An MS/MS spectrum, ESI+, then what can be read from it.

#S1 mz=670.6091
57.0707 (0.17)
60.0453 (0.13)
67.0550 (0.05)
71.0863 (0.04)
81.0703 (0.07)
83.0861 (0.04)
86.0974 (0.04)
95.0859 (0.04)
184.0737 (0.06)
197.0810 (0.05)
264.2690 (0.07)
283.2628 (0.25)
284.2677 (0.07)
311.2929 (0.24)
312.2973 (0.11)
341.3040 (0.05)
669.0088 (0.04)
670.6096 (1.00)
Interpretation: Lipid Cer 42:2;O2 (C42H81NO3, [M+Na]+); chains and positions are not fixed. This ion alone may not settle the call. Observed at 5.0 min.
Assigned peaks: m/z 57.0707 C4H9+; m/z 60.0453 C2H6NO+; m/z 67.0550 C5H7+; m/z 71.0863 C5H11+; m/z 81.0703 C6H9+; m/z 83.0861 C6H11+; m/z 86.0974 C5H12N+; m/z 95.0859 C7H11+; m/z 264.2690 C18H34N+; m/z 283.2628 C18H35O2+; m/z 670.6096 precursor

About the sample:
Organism or sample type: Mus musculus
Mass spectrometer: Q Exactive
Preparation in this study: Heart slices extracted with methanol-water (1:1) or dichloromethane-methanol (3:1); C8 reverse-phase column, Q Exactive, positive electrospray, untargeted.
This injection: material: heart slices; latitude and longitude as deposited: 35.19 N, 97.44 W; method: C8 column, positive mode, Q Exactive; extract: methanol-water (1:1)
Study: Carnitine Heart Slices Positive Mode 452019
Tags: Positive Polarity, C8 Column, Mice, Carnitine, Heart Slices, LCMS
